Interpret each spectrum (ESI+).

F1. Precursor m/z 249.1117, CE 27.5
91.0547 5 C7H7+
105.0701 6 C8H9+
115.0544 4 C9H7+
116.0624 3 C9H8+•
117.0704 3 C9H9+
128.0619 7 C10H8+•
129.0700 15 C10H9+
131.0854 14 C10H11+
133.0649 3 C9H9O+
141.0695 6 C11H9+
142.0777 4 C11H10+•
143.0853 4 C11H11+
144.0570 7 C10H8O+•
145.0648 5 C10H9O+
157.0648 8 C11H9O+ loss of C3H8O3
159.0804 23 C11H11O+ loss of C3H6O3
161.0596 3 C10H9O2+ loss of C4H8O2
161.0961 6 C11H13O+ loss of C3H4O3
170.0725 7 C12H10O+•
171.0802 5 C12H11O+ loss of C2H6O3
173.0595 3 C11H9O2+ loss of C3H8O2
187.0751 13 C12H11O2+ loss of C2H6O2
189.0905 8 C12H13O2+ loss of C2H4O2
203.0694 4
204.0779 12 C12H12O3+•
221.1161 3
231.1009 5 C14H15O3+ loss of H2O
249.1119 100 C14H17O4+ (precursor)
Call: Composition C14H17O4+; not identified further. Estimated probability 1.00.

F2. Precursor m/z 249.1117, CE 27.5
71.0499 4 C4H7O+
81.0702 2
105.0702 3 C8H9+
109.0649 3 C7H9O+
119.0855 2
129.0702 4 C10H9+
142.0777 5
147.0803 3 C10H11O+
149.0596 7 C9H9O2+
157.1013 4 C12H13+ loss of C2H4O4
161.0598 4 C10H9O2+ loss of C4H8O2
161.0959 7 C11H13O+ loss of C3H4O3
175.0750 6 C11H11O2+ loss of C3H6O2
175.1120 4 C12H15O+ loss of C2H2O3
177.0544 20 C10H9O3+ loss of C4H8O
178.0624 19 C10H10O3+•
179.0701 6 C10H11O3+ loss of C4H6O
185.0961 23 C13H13O+ loss of CH2O2 + H2O
188.0833 4
189.0908 5 C12H13O2+ loss of C2H4O2
203.1064 34 C13H15O2+ loss of CH2O2
207.0649 3 C11H11O4+ loss of C3H6
207.1006 3
213.0908 6 C14H13O2+ loss of 2 H2O
216.0783 7 C13H12O3+•
221.1171 2
231.1014 64 C14H15O3+ loss of H2O
249.1117 100 C14H17O4+ (precursor)
Call: C14H17O4+; most likely C14H16O4 as [M+H]+. No structure assigned. Estimated probability 0.84.
Ranked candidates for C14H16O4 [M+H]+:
Illinitone B, Cc1cc2c(cc1O)C(C)(O)C(C)(C)C(=O)C2=O 0.05
CC=CCC1=C2CC(C)(O)C(=O)C(C)=C2OC1=O 0.04
CC1(C)Oc2cc3c(cc2CC1O)CCC(=O)O3 0.04
not listed 0.87

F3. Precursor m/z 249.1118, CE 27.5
70.0112 3
91.0547 6 C7H7+
105.0701 4 C8H9+
115.0544 4 C9H7+
117.0698 3 C9H9+
123.0442 4 C7H7O2+
128.0621 7 C10H8+•
129.0700 16 C10H9+
131.0855 14 C10H11+
141.0697 6 C11H9+
142.0774 3 C11H10+•
144.0568 7 C10H8O+•
145.0648 4 C10H9O+
157.0647 8 C11H9O+ loss of C3H8O3
159.0804 22 C11H11O+ loss of C3H6O3
161.0959 7 C11H13O+ loss of C3H4O3
170.0725 7 C12H10O+•
171.0803 5 C12H11O+ loss of C2H6O3
172.0515 3 C11H8O2+•
173.0600 3 C11H9O2+ loss of C3H8O2
187.0752 14 C12H11O2+ loss of C2H6O2
189.0906 7 C12H13O2+ loss of C2H4O2
203.0700 5 C12H11O3+ loss of C2H6O
204.0780 10 C12H12O3+•
216.0771 4
221.1163 3
231.1012 6 C14H15O3+ loss of H2O
249.1119 100 C14H17O4+ (precursor)
Call: Composition C14H17O4+; not identified further. Estimated probability 1.00.

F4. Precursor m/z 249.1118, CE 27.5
57.0706 1
59.0498 1
67.0548 1
69.0706 1
79.0546 1
81.0702 1
85.0653 1
91.0546 1
93.0703 1 C7H9+
95.0858 1 C7H11+
105.0702 1
107.0858 1
119.0855 1 C9H11+
121.1011 1
123.0803 1
133.1008 1
147.1166 1
161.0963 1
175.0753 1
189.0908 1
193.0494 1
203.1427 1
219.0649 24 C12H11O4+ loss of C2H6
220.0726 23 C12H12O4+•
221.0781 1
231.1015 1
231.1368 2
249.1117 100 C14H17O4+ (precursor)
Call: Composition C14H17O4+; not identified further. Estimated probability 1.00.

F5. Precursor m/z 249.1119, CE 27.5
69.0342 4 C4H5O+
85.0289 4 C4H5O2+
91.0547 7 C7H7+
105.0702 4 C8H9+
115.0545 4 C9H7+
123.0442 6 C7H7O2+
128.0621 6 C10H8+•
129.0699 16 C10H9+
131.0855 14 C10H11+
141.0696 8 C11H9+
143.0853 4 C11H11+
144.0569 7 C10H8O+•
145.0647 5 C10H9O+
157.0649 8 C11H9O+ loss of C3H8O3
159.0804 24 C11H11O+ loss of C3H6O3
161.0596 7 C10H9O2+ loss of C4H8O2
161.0960 7 C11H13O+ loss of C3H4O3
170.0727 7 C12H10O+•
171.0804 6 C12H11O+ loss of C2H6O3
173.0594 4 C11H9O2+ loss of C3H8O2
187.0752 15 C12H11O2+ loss of C2H6O2
189.0546 4 C11H9O3+ loss of C3H8O
189.0909 8 C12H13O2+ loss of C2H4O2
203.0699 5 C12H11O3+ loss of C2H6O
204.0782 10 C12H12O3+•
207.0649 5 C11H11O4+ loss of C3H6
231.1012 6 C14H15O3+ loss of H2O
249.1120 100 C14H17O4+ (precursor)
Call: Composition C14H17O4+; not identified further. Estimated probability 1.00.

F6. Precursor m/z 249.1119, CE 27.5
91.0547 8 C7H7+
105.0701 4 C8H9+
115.0544 4 C9H7+
117.0699 3 C9H9+
119.0857 8 C9H11+
123.0806 5 C8H11O+
128.0621 6 C10H8+•
129.0699 16 C10H9+
131.0854 14 C10H11+
137.0959 4 C9H13O+
141.0696 7 C11H9+
142.0775 3 C11H10+•
143.0853 3 C11H11+
144.0567 7 C10H8O+•
145.0648 4 C10H9O+
157.0646 7 C11H9O+ loss of C3H8O3
159.0803 22 C11H11O+ loss of C3H6O3
161.0594 4 C10H9O2+ loss of C4H8O2
161.0961 6 C11H13O+ loss of C3H4O3
165.0908 4 C10H13O2+ loss of C4H4O2
170.0723 6 C12H10O+•
171.0802 6 C12H11O+ loss of C2H6O3
187.0752 15 C12H11O2+ loss of C2H6O2
189.0907 8 C12H13O2+ loss of C2H4O2
203.0702 5 C12H11O3+ loss of C2H6O
204.0778 11 C12H12O3+•
231.1014 7 C14H15O3+ loss of H2O
249.1118 100 C14H17O4+ (precursor)
Call: Composition C14H17O4+; not identified further. Estimated probability 1.00.

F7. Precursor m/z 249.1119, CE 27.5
91.0546 6 C7H7+
105.0701 3 C8H9+
115.0543 4 C9H7+
128.0621 7 C10H8+•
129.0699 15 C10H9+
131.0854 14 C10H11+
141.0698 6 C11H9+
142.0775 4 C11H10+•
143.0858 3 C11H11+
144.0568 8 C10H8O+•
145.0648 5 C10H9O+
157.0645 8 C11H9O+ loss of C3H8O3
159.0804 23 C11H11O+ loss of C3H6O3
161.0596 3 C10H9O2+ loss of C4H8O2
161.0960 6 C11H13O+ loss of C3H4O3
170.0725 7 C12H10O+•
171.0804 4 C12H11O+ loss of C2H6O3
172.0518 2 C11H8O2+•
173.0600 3 C11H9O2+ loss of C3H8O2
187.0754 15 C12H11O2+ loss of C2H6O2
189.0547 3 C11H9O3+ loss of C3H8O
189.0909 9 C12H13O2+ loss of C2H4O2
199.0750 3 C13H11O2+ loss of CH6O2
203.0701 6 C12H11O3+ loss of C2H6O
204.0781 10 C12H12O3+•
216.0777 3 C13H12O3+•
231.1013 6 C14H15O3+ loss of H2O
249.1119 100 C14H17O4+ (precursor)
Call: Composition C14H17O4+; not identified further. Estimated probability 1.00.

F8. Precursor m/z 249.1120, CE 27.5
57.0706 6 C4H9+
59.0500 6 C3H7O+
67.0549 15 C5H7+
79.0548 3 C6H7+
81.0704 4 C6H9+
85.0653 23 C5H9O+
91.0544 3 C7H7+
105.0701 9 C8H9+
119.0853 4 C9H11+
133.0648 4 C9H9O+
137.0590 6 C8H9O2+
157.1008 3 C12H13+ loss of C2H4O4
161.0596 28 C10H9O2+ loss of C4H8O2
161.0955 4 C11H13O+ loss of C3H4O3
163.0388 3 C9H7O3+ loss of C5H10O
164.0463 5 C9H8O3+•
165.0544 4 C9H9O3+ loss of C5H8O
175.0755 5 C11H11O2+ loss of C3H6O2
175.1121 5 C12H15O+ loss of C2H2O3
189.0547 9 C11H9O3+ loss of C3H8O
189.0905 4 C12H13O2+ loss of C2H4O2
191.0699 5 C11H11O3+ loss of C3H6O
193.0493 20 C10H9O4+ loss of C4H8
202.0619 4 C12H10O3+•
203.1064 18 C13H15O2+ loss of CH2O2
205.0854 6 C12H13O3+ loss of C2H4O
231.1013 34 C14H15O3+ loss of H2O
249.1117 100 C14H17O4+ (precursor)
Call: C14H17O4+; most likely C14H16O4 as [M+H]+. No structure assigned. Estimated probability 0.80.
Ranked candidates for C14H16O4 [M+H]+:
3-butyl-7-hydroxy-7-methylisochromene-6,8-dione, CCCCC1=CC2=CC(=O)C(C)(O)C(=O)C2=CO1 0.18
not listed 0.82

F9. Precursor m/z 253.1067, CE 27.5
57.0707 54 C4H9+
67.0551 2
81.0704 3
85.0653 11 C5H9O+
95.0860 2
98.9845 34
109.1013 3
127.0390 19 C6H7O3+
127.0755 4
153.0181 100 C7H5O4+
167.0336 4
253.1066 20 C13H17O5+ (precursor)
Call: C13H17O5+; most likely C13H16O5 as [M+H]+. No structure assigned. Estimated probability 0.92.
Ranked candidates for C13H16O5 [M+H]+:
2-butyl-2,5,7-trihydroxy-3H-chromen-4-one, CCCCC1(O)CC(=O)c2c(O)cc(O)cc2O1 0.09
CCCCC(=O)CC(=O)c1c(O)cc(O)cc1O (in silico) 0.04
not listed 0.87

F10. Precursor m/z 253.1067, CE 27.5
55.0550 3
57.0707 17 C4H9+
67.0548 2
69.0340 3
81.0705 4 C6H9+
91.0546 2
93.0702 2
95.0495 3
95.0861 4
98.9845 54
105.0702 3
107.0494 3
107.0856 3
119.0857 3
121.0647 2
121.1013 2
123.0442 4
147.0797 3
149.0597 11 C9H9O2+
151.0388 8 C8H7O3+
165.0544 3
175.0749 3
179.0337 100 C9H7O4+ loss of C4H10O
189.0908 2
191.1065 38 C12H15O2+ loss of CH2O3
207.1012 11 C12H15O3+ loss of CH2O2
235.0962 33 C13H15O4+ loss of H2O
235.1693 3
Call: C13H17O5+; most likely C13H16O5 as [M+H]+. No structure assigned. Estimated probability 0.94.

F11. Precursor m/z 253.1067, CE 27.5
55.0550 3
57.0707 17 C4H9+
67.0548 2
69.0340 3
81.0705 4 C6H9+
91.0546 2
93.0702 2
95.0495 3
95.0861 4
98.9845 54
105.0702 3
107.0494 3
107.0856 3
119.0857 3
121.0647 2
121.1013 2
123.0442 4
147.0797 3
149.0597 11 C9H9O2+
151.0388 8 C8H7O3+
165.0544 3
175.0749 3
179.0337 100 C9H7O4+ loss of C4H10O
189.0908 2
191.1065 38 C12H15O2+ loss of CH2O3
207.1012 11 C12H15O3+ loss of CH2O2
235.0962 33 C13H15O4+ loss of H2O
235.1693 3
Call: C13H17O5+; most likely C13H16O5 as [M+H]+. No structure assigned. Estimated probability 0.94.

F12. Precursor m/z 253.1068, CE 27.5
57.0707 4
67.0549 5 C5H7+
81.0704 4
85.0289 8 C4H5O2+
85.0653 5 C5H9O+
91.0547 5 C7H7+
98.9845 13
105.0701 3
109.0651 4 C7H9O+
123.0441 4
143.0852 4
147.0439 42 C9H7O2+
147.0801 5 C10H11O+
151.0389 4
161.0596 5 C10H9O2+ loss of C3H8O3
161.0960 5 C11H13O+ loss of C2H4O4
165.0545 7 C9H9O3+ loss of C4H8O2
167.0338 10 C8H7O4+ loss of C5H10O
171.0801 5 C12H11O+ loss of CH6O4
175.0392 5 C10H7O3+ loss of C3H10O2
175.0753 6 C11H11O2+ loss of C2H6O3
177.0542 4 C10H9O3+ loss of C3H8O2
189.0908 21 C12H13O2+ loss of CH2O2 + H2O
191.0701 3
199.0750 4 C13H11O2+ loss of 3 H2O
217.0857 33 C13H13O3+ loss of 2 H2O
235.0961 100 C13H15O4+ loss of H2O
253.1068 55 C13H17O5+ (precursor)
Call: C13H17O5+; most likely C13H16O5 as [M+H]+. No structure assigned. Estimated probability 0.94.

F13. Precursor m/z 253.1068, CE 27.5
57.0707 67 C4H9+
81.0705 3
85.0653 12 C5H9O+
98.9846 9
127.0390 44 C6H7O3+
127.0754 11 C7H11O2+
151.0389 2
153.0181 100 C7H5O4+
169.0494 8 C8H9O4+ loss of C5H8O
253.1069 21 C13H17O5+ (precursor)
Call: C13H17O5+; most likely C13H16O5 as [M+H]+. No structure assigned. Estimated probability 0.94.
Ranked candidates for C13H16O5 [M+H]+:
2-butyl-2,5,7-trihydroxy-3H-chromen-4-one, CCCCC1(O)CC(=O)c2c(O)cc(O)cc2O1 0.09
CCCCC(=O)CC(=O)c1c(O)cc(O)cc1O (in silico) 0.04
not listed 0.87

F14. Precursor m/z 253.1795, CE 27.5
55.0550 9 C4H7+
57.0707 79 C4H9+
67.0549 22 C5H7+
69.0706 7 C5H9+
71.0862 100 C5H11+
81.0704 16 C6H9+
87.0809 19 C5H11O+
91.0547 7 C7H7+
93.0703 7 C7H9+
95.0496 56 C6H7O+
95.0859 15 C7H11+
98.9845 81
105.0701 11 C8H9+
107.0859 9 C8H11+
109.1013 9 C8H13+
111.0444 4
113.1325 7 C8H17+
119.0856 12 C9H11+
121.1012 6 C9H13+
123.1170 12 C9H15+
133.1011 8 C10H13+
141.1271 4
147.1166 16 C11H15+
165.0906 5 C10H13O2+ loss of C5H12O
169.0496 4
203.1793 15
221.1901 4
253.1803 9 C15H25O3+ (precursor)
Call: Composition C15H25O3+; not identified further. Estimated probability 0.99.

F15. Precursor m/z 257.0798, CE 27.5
55.0186 5 C3H3O+
67.0549 3
68.9978 2
83.0132 14 C4H3O2+
95.0495 5 C6H7O+
105.0338 3
123.0440 2
137.0231 5 C7H5O3+
141.0180 8 C6H5O4+
151.0388 11 C8H7O3+
155.0337 4 C7H7O4+
169.0492 2
179.0336 100 C9H7O4+ loss of C6H6
197.0442 67
257.0804 50 C15H13O4+ (precursor)
Call: C15H13O4+; most likely C15H12O4 as [M+H]+. No structure assigned. Estimated probability 0.97.

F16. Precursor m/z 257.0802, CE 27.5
55.0187 4 C3H3O+
67.0549 3
83.0133 13 C4H3O2+
95.0496 5 C6H7O+
105.0338 3
137.0233 6 C7H5O3+
141.0182 6 C6H5O4+
151.0389 10 C8H7O3+
155.0337 4
179.0337 100 C9H7O4+ loss of C6H6
197.0443 54
257.0806 48 C15H13O4+ (precursor)
Call: C15H13O4+; most likely C15H12O4 as [M+H]+. No structure assigned. Estimated probability 0.97.

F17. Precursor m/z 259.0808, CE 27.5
69.0341 6 C4H5O+
97.0288 100 C5H5O2+
97.0652 2
139.0388 23 C7H7O3+
244.0362 2
Call: Composition C11H15O7+; not identified further. Estimated probability 0.99.
Ranked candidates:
CC(=O)OCC1OC(O)C(OC(C)=O)C1OC(C)=O as [M+H-H2O]+ 0.05
(2,3-diacetyloxy-3,4-dihydro-2H-pyran-4-yl) acetate, CC(=O)OC1C=COC(OC(C)=O)C1OC(C)=O as [M+H]+ 0.05
not listed 0.90

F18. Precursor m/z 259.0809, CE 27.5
69.0342 7 C4H5O+
97.0288 100 C5H5O2+
97.0651 4 C6H9O+
139.0389 20 C7H7O3+
163.0394 2
244.0379 2
Call: Composition C11H15O7+; not identified further. Estimated probability 0.99.
Ranked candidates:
CC(=O)OCC1OC(O)C(OC(C)=O)C1OC(C)=O as [M+H-H2O]+ 0.05
(2,3-diacetyloxy-3,4-dihydro-2H-pyran-4-yl) acetate, CC(=O)OC1C=COC(OC(C)=O)C1OC(C)=O as [M+H]+ 0.05
not listed 0.90

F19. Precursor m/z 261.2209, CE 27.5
55.0550 10 C4H7+
67.0549 27 C5H7+
69.0706 8 C5H9+
79.0548 40 C6H7+
81.0704 34 C6H9+
91.0546 19 C7H7+
93.0703 54 C7H9+
95.0859 24 C7H11+
105.0701 15 C8H9+
107.0858 36 C8H11+
109.1014 10 C8H13+
117.0700 5 C9H9+
119.0856 11 C9H11+
121.1012 31 C9H13+
131.0855 11 C10H11+
133.1011 10 C10H13+
135.1167 25 C10H15+
145.1010 12 C11H13+
147.1166 9 C11H15+
149.1323 23 C11H17+
159.1168 9 C12H15+
161.1323 9 C12H17+
163.1480 15 C12H19+ loss of C6H10O
173.1326 9 C13H17+ loss of C5H12O
187.1481 6 C14H19+ loss of C4H10O
243.1382 5
243.2106 25 C18H27+ loss of H2O
261.2209 100 C18H29O+ (precursor)
Call: Composition C18H29O+; not identified further. Estimated probability 1.00.

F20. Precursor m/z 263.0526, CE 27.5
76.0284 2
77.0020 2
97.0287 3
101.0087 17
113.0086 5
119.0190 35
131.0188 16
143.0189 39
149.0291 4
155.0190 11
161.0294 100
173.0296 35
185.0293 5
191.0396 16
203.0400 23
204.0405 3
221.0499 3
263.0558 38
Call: Unknown.

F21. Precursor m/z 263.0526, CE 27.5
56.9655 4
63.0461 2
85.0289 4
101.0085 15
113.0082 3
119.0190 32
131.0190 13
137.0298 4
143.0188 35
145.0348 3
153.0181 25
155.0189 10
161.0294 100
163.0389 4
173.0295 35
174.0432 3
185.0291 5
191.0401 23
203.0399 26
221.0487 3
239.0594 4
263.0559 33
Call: No annotation.

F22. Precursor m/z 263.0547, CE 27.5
127.0391 6
137.0233 16 C7H5O3+
153.0181 100 C7H5O4+
263.0548 32 C13H11O6+ (precursor)
Call: Level 3: related to the [M+H]+ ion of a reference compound, O=C1c2cc(O)cc(O)c2OCC1c1ccc(O)c(O)c1, with -C2H2 (-26.0157 Da). Likely C13H10O6, observed as [M+H]+. Suggests C2H2 fewer. Treat the relationship as a lead only.

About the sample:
Organism listed for the study: Hypericum longistylum
Acquired on: Q Exactive
Dataset: Reference metabolome of Hypericum longistylum, several tissues, redundant spectra removed
